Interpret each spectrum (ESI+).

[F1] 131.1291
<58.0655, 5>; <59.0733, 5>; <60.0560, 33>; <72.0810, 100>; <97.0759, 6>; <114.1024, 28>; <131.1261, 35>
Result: C5H14N4, seen as [M+H]+; assigned to Agmatine, N=C(N)NCCCCN. Likely class: Organonitrogen compounds. It comes off at 0.3 min.
Chance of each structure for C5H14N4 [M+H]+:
  Agmatine, N=C(N)NCCCCN: 0.95
  other: 0.05
Peaks:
  58.0655 = C3H8N+ (loss of C2H7N3)
  72.0810 = C4H10N+ from *CCCCN
  114.1024 = C5H12N3+ (loss of NH3)

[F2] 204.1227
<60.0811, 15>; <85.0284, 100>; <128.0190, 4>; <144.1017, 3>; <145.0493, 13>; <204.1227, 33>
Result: Ion formula C9H18NO4+; adduct and structure open. Likely class: Carboxylic acids and derivatives. It comes off at 0.4 min.
Peaks:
  60.0811 = C3H10N+ (loss of C6H8O4)
  85.0284 = C4H5O2+ (loss of C5H13NO2)
  145.0493 = C6H9O4+ (loss of C3H9N)
  204.1227 = precursor

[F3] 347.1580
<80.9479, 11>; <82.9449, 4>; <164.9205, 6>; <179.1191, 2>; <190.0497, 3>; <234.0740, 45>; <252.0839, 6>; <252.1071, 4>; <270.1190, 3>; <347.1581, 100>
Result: Not annotated. It comes off at 0.4 min.

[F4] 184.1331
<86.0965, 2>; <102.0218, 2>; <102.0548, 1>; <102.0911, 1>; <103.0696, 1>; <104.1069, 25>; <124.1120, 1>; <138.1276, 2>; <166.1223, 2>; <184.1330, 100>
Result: Ion formula C10H18NO2+; adduct and structure open. It comes off at 0.5 min.
Peaks:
  86.0965 = C5H12N+ (loss of C5H6O2)
  102.0548 = C4H8NO2+ (loss of C6H10)
  104.1069 = C5H14NO+ (loss of C5H4O)
  124.1120 = C8H14N+ (loss of C2H4O2)
  138.1276 = C9H16N+ (loss of CH2O2)
  166.1223 = C10H16NO+ (loss of H2O)
  184.1330 = precursor

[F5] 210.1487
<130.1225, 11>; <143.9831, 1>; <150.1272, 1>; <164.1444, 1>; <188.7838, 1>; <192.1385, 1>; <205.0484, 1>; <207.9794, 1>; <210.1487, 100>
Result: Likely formula C12H19NO2 ([M+H]+, ion C12H20NO2+). It comes off at 0.5 min.
Peaks:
  130.1225 = C7H16NO+ (loss of C5H4O)
  150.1272 = C10H16N+ (loss of C2H4O2)
  192.1385 = C12H18NO+ (loss of H2O)
  210.1487 = precursor

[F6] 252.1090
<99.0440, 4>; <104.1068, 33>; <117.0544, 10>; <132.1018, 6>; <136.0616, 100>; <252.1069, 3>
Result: Level 3: C10H13N5O3 | [M+H]+ | Deoxyadenosine or isomer | Nc1ncnc2c1ncn2C1CC(O)C(CO)O1. (Purine nucleosides). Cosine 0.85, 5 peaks. It comes off at 0.5 min.
Peaks:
  99.0440 = C5H7O2+ (loss of C5H7N5O)
  117.0544 = C5H9O3+ (loss of C5H5N5)
  136.0616 = C5H6N5+ (loss of C5H8O3)
  252.1069 = precursor

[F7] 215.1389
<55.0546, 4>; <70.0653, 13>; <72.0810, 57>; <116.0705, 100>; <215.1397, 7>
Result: [M+H]+ of Valylproline (C10H18N2O3); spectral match. C(C)(C)C(N)C(=O)N1CCCC1C(=O)O A positional isomer or stereoisomer could give the same spectrum. Class: Organic acids and derivatives > Carboxylic acids and derivatives. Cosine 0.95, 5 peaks. It comes off at 0.5 min.
Peaks:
  55.0546 = C4H7+ (loss of C6H12N2O3)
  70.0653 = C4H8N+ pyrrolinium (proline/pyrrolidine immonium)
  72.0810 = C4H10N+ valine immonium
  116.0705 = C5H10NO2+ from *N1CCCC1C(=O)O
  215.1397 = precursor

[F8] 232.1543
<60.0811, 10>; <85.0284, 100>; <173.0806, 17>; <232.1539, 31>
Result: Ion formula C11H22NO4+; adduct and structure open. Likely class: Fatty Acyls. It comes off at 0.6 min.
Peaks:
  60.0811 = C3H10N+ (loss of C8H12O4)
  85.0284 = C4H5O2+ (loss of C7H17NO2)
  173.0806 = C8H13O4+ (loss of C3H9N)
  232.1539 = precursor

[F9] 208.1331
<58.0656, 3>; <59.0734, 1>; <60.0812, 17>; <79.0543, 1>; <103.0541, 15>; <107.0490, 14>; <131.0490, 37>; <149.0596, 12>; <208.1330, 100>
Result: Ion formula C12H18NO2+; adduct and structure open. It comes off at 0.6 min.
Peaks:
  58.0656 = C3H8N+ (loss of C9H10O2)
  60.0812 = C3H10N+ (loss of C9H8O2)
  103.0541 = C8H7+ (loss of C4H11NO2)
  107.0490 = C7H7O+ (loss of C5H11NO)
  131.0490 = C9H7O+ (loss of C3H11NO)
  149.0596 = C9H9O2+ (loss of C3H9N)
  208.1330 = precursor

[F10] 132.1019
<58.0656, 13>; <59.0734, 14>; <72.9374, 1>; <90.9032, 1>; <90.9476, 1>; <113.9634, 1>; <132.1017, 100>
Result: Ion formula C6H14NO2+; adduct and structure open. It comes off at 0.6 min.
Chance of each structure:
  Alanine betaine, CC(C(=O)[O-])[N+](C)(C)C as [M+H]+: 0.37
  Beta-alanine betaine, C[N+](C)(C)CCC(=O)[O-] as [M+H]+: 0.05
  (3-hydroxy-2-oxopropyl)-trimethylazanium, C[N+](C)(C)CC(=O)CO as [M]+: 0.05
  (1-hydroxy-2-oxopropyl)-trimethylazanium, CC(=O)C(O)[N+](C)(C)C as [M]+: 0.04
  other: 0.49
Peaks:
  58.0656 = C3H8N+ (loss of C3H6O2)
  132.1017 = precursor

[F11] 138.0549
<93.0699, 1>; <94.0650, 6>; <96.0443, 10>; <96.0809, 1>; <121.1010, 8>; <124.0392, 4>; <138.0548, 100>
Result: Ion formula C7H8NO2+; adduct and structure open. Likely class: Pyridines and derivatives. It comes off at 0.7 min.
Peaks:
  94.0650 = C6H8N+ (loss of CO2)
  96.0443 = C5H6NO+ (loss of C2H2O)
  124.0392 = C6H6NO2+ (loss of CH2)
  138.0548 = precursor

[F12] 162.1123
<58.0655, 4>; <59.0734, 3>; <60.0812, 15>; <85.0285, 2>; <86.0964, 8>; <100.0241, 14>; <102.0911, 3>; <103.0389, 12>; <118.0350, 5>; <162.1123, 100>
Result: Ion formula C7H16NO3+; adduct and structure open. It comes off at 0.7 min.
Chance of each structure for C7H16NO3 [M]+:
  C[N+](C)(C)CC(=O)OCCO (in silico): 0.09
  (1-carboxy-2-hydroxypropyl)-trimethylazanium, CC(O)C(C(=O)O)[N+](C)(C)C: 0.08
  Carnitine, C[N+](C)(C)CC(O)CC(=O)O: 0.06
  C[N+](C)(C)CC(O)C(=O)CO (in silico): 0.05
  (2-hydroxy-3-methoxy-3-oxopropyl)-trimethylazanium, COC(=O)C(O)C[N+](C)(C)C: 0.04
  other: 0.68
Peaks:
  58.0655 = C3H8N+ (loss of C4H8O3)
  60.0812 = C3H10N+ (loss of C4H6O3)
  85.0285 = C4H5O2+ (loss of C3H11NO)
  86.0964 = C5H12N+ (loss of C2H4O3)
  102.0911 = C5H12NO+ (loss of C2H4O2)
  103.0389 = C4H7O3+ (loss of C3H9N)
  162.1123 = precursor

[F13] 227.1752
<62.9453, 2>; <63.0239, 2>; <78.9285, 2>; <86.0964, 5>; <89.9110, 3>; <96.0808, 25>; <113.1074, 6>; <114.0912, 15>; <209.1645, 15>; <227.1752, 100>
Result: Ion formula C12H23N2O2+; adduct and structure open. It comes off at 0.8 min.
Peaks:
  63.0239 = C5H3+ (loss of C7H20N2O2)
  86.0964 = C5H12N+ (loss of C7H11NO2)
  96.0808 = C6H10N+ (loss of C6H13NO2)
  113.1074 = C6H13N2+ (loss of C6H10O2)
  114.0912 = C6H12NO+ (loss of C6H11NO)
  209.1645 = C12H21N2O+ (loss of H2O)
  227.1752 = precursor

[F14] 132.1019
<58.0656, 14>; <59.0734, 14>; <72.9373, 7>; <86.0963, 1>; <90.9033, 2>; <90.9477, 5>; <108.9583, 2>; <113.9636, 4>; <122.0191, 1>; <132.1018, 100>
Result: Ion formula C6H14NO2+; adduct and structure open. It comes off at 1.0 min.
Chance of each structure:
  Alanine betaine, CC(C(=O)[O-])[N+](C)(C)C as [M+H]+: 0.37
  Beta-alanine betaine, C[N+](C)(C)CCC(=O)[O-] as [M+H]+: 0.05
  (3-hydroxy-2-oxopropyl)-trimethylazanium, C[N+](C)(C)CC(=O)CO as [M]+: 0.05
  (1-hydroxy-2-oxopropyl)-trimethylazanium, CC(=O)C(O)[N+](C)(C)C as [M]+: 0.04
  other: 0.49
Peaks:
  58.0656 = C3H8N+ (loss of C3H6O2)
  132.1018 = precursor

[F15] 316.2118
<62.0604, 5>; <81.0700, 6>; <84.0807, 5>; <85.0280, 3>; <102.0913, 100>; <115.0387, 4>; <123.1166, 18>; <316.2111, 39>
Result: Likely formula C16H29NO5 ([M+H]+, ion C16H30NO5+). Likely class: Fatty Acyls. It comes off at 2.0 min.
Chance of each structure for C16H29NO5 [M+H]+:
  COC(=O)CCC(=O)OCCN1C(C)(C)CC(O)CC1(C)C: 0.11
  CC1(C)CC(OC(=O)CCCC(=O)O)CC(C)(C)N1CCO (in silico): 0.03
  COC(=O)CCC(=O)OC1CC(C)(C)N(CCO)C(C)(C)C1 (in silico): 0.03
  other: 0.83
Peaks:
  62.0604 = C2H8NO+
  81.0700 = C6H9+
  84.0807 = C5H10N+
  102.0913 = C5H12NO+
  115.0387 = C5H7O3+
  123.1166 = C9H15+ (loss of C7H15NO5)
  316.2111 = precursor

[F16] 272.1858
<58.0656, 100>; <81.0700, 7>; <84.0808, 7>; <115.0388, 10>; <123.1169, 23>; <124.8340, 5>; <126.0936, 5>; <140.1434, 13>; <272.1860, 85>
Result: Likely formula C14H25NO4 ([M+H]+, ion C14H26NO4+). It comes off at 2.2 min.
Chance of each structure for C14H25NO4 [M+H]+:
  COC(=O)CCC(=O)OC1CC(C)(C)NC(C)(C)C1: 0.25
  CC1(C)CC(OC(=O)CCCC(=O)O)CC(C)(C)N1: 0.23
  CC(CC(=O)OC1CC(C)(C)NC(C)(C)C1)C(=O)O: 0.04
  other: 0.48
Peaks:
  58.0656 = C3H8N+
  81.0700 = C6H9+ (loss of C8H17NO4)
  84.0808 = C5H10N+ (loss of C9H16O4)
  115.0388 = C5H7O3+ (loss of C9H19NO)
  123.1169 = C9H15+ (loss of C5H11NO4)
  140.1434 = C9H18N+ (loss of C5H8O4)
  272.1860 = precursor

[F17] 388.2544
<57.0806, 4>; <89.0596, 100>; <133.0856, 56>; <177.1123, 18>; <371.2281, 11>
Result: C16H34O9, seen as [M+NH4]+; assigned to Octaethylene glycol, OCCOCCOCCOCCOCCOCCOCCOCCO. Likely class: Organooxygen compounds. It comes off at 2.5 min.
Chance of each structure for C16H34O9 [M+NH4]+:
  Octaethylene glycol, OCCOCCOCCOCCOCCOCCOCCOCCO: 0.91
  other: 0.09
Peaks:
  89.0596 = C4H9O2+ from *CCOCCO
  133.0856 = C6H13O3+ from *CCOCCOCCO
  177.1123 = C8H17O4+ from *CCOCCOCCOCCO
  371.2281 = C16H35O9+ (loss of NH3)

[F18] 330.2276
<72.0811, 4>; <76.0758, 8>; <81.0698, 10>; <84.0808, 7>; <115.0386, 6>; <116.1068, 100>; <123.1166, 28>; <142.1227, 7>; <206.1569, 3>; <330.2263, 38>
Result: Likely formula C17H31NO5 ([M+H]+, ion C17H32NO5+). Likely class: Fatty Acyls. It comes off at 2.6 min.
Chance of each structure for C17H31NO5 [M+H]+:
  COCCN1C(C)(C)CC(OC(=O)CCCC(=O)O)CC1(C)C (in silico): 0.09
  COCCN1C(C)(C)CC(OC(=O)CCC(=O)OC)CC1(C)C (in silico): 0.06
  other: 0.85
Peaks:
  76.0758 = C3H10NO+
  81.0698 = C6H9+
  84.0808 = C5H10N+
  115.0386 = C5H7O3+
  116.1068 = C6H14NO+
  123.1166 = C9H15+
  142.1227 = C8H16NO+ (loss of C9H16O4)
  330.2263 = precursor

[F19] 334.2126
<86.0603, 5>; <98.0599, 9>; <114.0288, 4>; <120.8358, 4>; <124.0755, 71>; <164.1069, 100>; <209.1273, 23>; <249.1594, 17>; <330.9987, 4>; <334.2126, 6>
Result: Likely formula C18H27N3O3 ([M+H]+, ion C18H28N3O3+). It comes off at 2.6 min.
Chance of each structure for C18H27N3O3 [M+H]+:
  O=C1CCCN1C=CCC(CCN1CCCC1=O)N1CCCC1=O (in silico): 0.07
  O=C1CCCN1C1CC(N2CCCC2=O)CC(N2CCCC2=O)C1 (in silico): 0.03
  other: 0.90
Peaks:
  86.0603 = C4H8NO+
  98.0599 = C5H8NO+
  124.0755 = C7H10NO+
  164.1069 = C10H14NO+ (loss of C8H14N2O2)
  209.1273 = C11H17N2O2+ (loss of C7H11NO)
  249.1594 = C14H21N2O2+ (loss of C4H7NO)
  334.2126 = precursor

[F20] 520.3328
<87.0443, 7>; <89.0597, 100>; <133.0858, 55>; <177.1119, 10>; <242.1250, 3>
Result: C22H46O12, seen as [M+NH4]+. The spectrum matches undecaethylene glycol, OCCOCCOCCOCCOCCOCCOCCOCCOCCOCCOCCO (MSI level 2). Compound class: Organic oxygen compounds > Organooxygen compounds. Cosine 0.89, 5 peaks. It comes off at 2.9 min.
Peaks:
  87.0443 = C4H7O2+
  89.0597 = C4H9O2+ from *CCOCCO
  133.0858 = C6H13O3+ from *CCOCCOCCO
  177.1119 = C8H17O4+ from *CCOCCOCCOCCO

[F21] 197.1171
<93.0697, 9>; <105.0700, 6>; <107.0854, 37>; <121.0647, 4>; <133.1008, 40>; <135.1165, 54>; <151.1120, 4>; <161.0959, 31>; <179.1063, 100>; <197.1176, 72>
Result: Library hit: Loliolide; C11H16O3; [M+H]+; CC1(C)CC(O)CC2(C)OC(=O)C=C12. It comes off at 2.9 min.
Peaks:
  93.0697 = C7H9+ (loss of C4H8O3)
  105.0700 = C8H9+ (loss of C3H8O3)
  107.0854 = C8H11+ (loss of C3H6O3)
  121.0647 = C8H9O+ (loss of C3H8O2)
  133.1008 = C10H13+ (loss of CH2O2 + H2O)
  135.1165 = C10H15+ (loss of CH2O3)
  151.1120 = C10H15O+ (loss of CH2O2)
  161.0959 = C11H13O+ (loss of 2 H2O)
  179.1063 = C11H15O2+ (loss of H2O)
  197.1176 = precursor

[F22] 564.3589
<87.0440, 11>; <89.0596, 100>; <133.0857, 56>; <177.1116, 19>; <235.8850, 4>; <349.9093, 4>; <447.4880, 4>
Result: C24H50O13, seen as [M+NH4]+; assigned to dodecaethylene glycol, OCCOCCOCCOCCOCCOCCOCCOCCOCCOCCOCCOCCO. Likely class: Organooxygen compounds. It comes off at 3.0 min.
Chance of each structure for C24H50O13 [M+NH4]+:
  dodecaethylene glycol, OCCOCCOCCOCCOCCOCCOCCOCCOCCOCCOCCOCCO: 0.96
  other: 0.04
Peaks:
  87.0440 = C4H7O2+
  89.0596 = C4H9O2+ from *CCOCCO
  133.0857 = C6H13O3+ from *CCOCCOCCO
  177.1116 = C8H17O4+ from *CCOCCOCCOCCO

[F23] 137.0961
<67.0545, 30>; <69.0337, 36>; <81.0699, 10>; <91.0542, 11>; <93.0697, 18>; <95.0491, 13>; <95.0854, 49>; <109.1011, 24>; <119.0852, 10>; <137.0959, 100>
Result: Ion formula C9H13O+; adduct and structure open. It comes off at 3.0 min.
Peaks:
  67.0545 = C5H7+ (loss of C4H6O)
  69.0337 = C4H5O+ (loss of C5H8)
  81.0699 = C6H9+ (loss of C3H4O)
  91.0542 = C7H7+ (loss of C2H6O)
  93.0697 = C7H9+ (loss of C2H4O)
  95.0491 = C6H7O+ (loss of C3H6)
  95.0854 = C7H11+ (loss of C2H2O)
  109.1011 = C8H13+ (loss of CO)
  119.0852 = C9H11+ (loss of H2O)
  137.0959 = precursor

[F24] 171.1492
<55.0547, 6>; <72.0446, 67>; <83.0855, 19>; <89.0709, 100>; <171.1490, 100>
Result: Likely formula C9H18N2O ([M+H]+, ion C9H19N2O+). It comes off at 3.3 min.
Chance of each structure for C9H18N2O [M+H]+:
  3-Cyclohexyl-1,1-dimethylurea, CN(C)C(=O)NC1CCCCC1: 0.28
  other: 0.72
Peaks:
  55.0547 = C4H7+ (loss of C5H12N2O)
  72.0446 = C3H6NO+ (loss of C6H13N)
  83.0855 = C6H11+ (loss of C3H8N2O)
  89.0709 = C3H9N2O+ (loss of C6H10)
  171.1490 = precursor

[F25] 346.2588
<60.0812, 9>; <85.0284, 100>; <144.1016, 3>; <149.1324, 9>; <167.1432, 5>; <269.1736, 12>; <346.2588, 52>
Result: CAR 11:0;O, C18H35NO5, [M+H]+; acylcarnitine by its class-specific fragments. The places of the oxygens and of any double bond are not determined. It comes off at 3.6 min.
Peaks:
  60.0812 = C3H10N+
  85.0284 = C4H5O2+
  149.1324 = C11H17+ (loss of C7H19NO5)
  167.1432 = C11H19O+ (loss of C7H17NO4)
  269.1736 = C15H25O4+ (loss of C3H11NO)
  346.2588 = precursor

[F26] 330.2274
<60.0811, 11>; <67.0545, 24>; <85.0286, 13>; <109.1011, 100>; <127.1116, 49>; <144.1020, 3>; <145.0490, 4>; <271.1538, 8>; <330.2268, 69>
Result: Likely formula C17H31NO5 ([M+H]+, ion C17H32NO5+). It comes off at 3.6 min.
Peaks:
  60.0811 = C3H10N+
  67.0545 = C5H7+
  85.0286 = C4H5O2+
  109.1011 = C8H13+
  127.1116 = C8H15O+
  271.1538 = C14H23O5+ (loss of C3H9N)
  330.2268 = precursor

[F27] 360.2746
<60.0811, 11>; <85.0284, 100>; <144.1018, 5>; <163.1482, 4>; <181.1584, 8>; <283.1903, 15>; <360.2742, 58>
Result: Level 3: CAR 12:0;O | C19H37NO5 | [M+H]+. The places of the oxygens and of any double bond are not determined. It comes off at 3.9 min.
Peaks:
  60.0811 = C3H10N+
  85.0284 = C4H5O2+
  144.1018 = C7H14NO2+
  163.1482 = C12H19+ (loss of C7H19NO5)
  181.1584 = C12H21O+ (loss of C7H17NO4)
  283.1903 = C16H27O4+ (loss of C3H11NO)
  360.2742 = precursor

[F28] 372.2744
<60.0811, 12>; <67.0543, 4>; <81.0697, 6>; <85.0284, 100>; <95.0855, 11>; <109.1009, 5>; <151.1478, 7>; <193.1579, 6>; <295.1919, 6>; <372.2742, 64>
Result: Fragments are those of a acylcarnitine. Mass fits CAR 13:1;O, C20H37NO5, as [M+H]+. It comes off at 3.9 min.
Peaks:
  60.0811 = C3H10N+
  67.0543 = C5H7+
  81.0697 = C6H9+
  85.0284 = C4H5O2+
  95.0855 = C7H11+
  109.1009 = C8H13+
  151.1478 = C11H19+
  193.1579 = C13H21O+ (loss of C7H17NO4)
  372.2742 = precursor

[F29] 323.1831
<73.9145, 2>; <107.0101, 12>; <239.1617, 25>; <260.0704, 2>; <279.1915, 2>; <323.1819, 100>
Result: No confident match or formula. It comes off at 3.9 min.

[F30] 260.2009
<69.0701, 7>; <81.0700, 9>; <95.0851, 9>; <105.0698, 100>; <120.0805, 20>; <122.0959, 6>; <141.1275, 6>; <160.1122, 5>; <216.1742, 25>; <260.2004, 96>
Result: Ion formula C17H26NO+; adduct and structure open. It comes off at 4.0 min.
Peaks:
  69.0701 = C5H9+ (loss of C12H17NO)
  81.0700 = C6H9+ (loss of C11H17NO)
  95.0851 = C7H11+ (loss of C10H15NO)
  105.0698 = C8H9+ (loss of C9H17NO)
  120.0805 = C8H10N+ (loss of C9H16O)
  122.0959 = C8H12N+ (loss of C9H14O)
  141.1275 = C9H17O+ (loss of C8H9N)
  160.1122 = C11H14N+ (loss of C6H12O)
  216.1742 = C15H22N+ (loss of C2H4O)
  260.2004 = precursor

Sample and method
Source given for the study: environmental samples
Acquired on: Q Exactive
Method: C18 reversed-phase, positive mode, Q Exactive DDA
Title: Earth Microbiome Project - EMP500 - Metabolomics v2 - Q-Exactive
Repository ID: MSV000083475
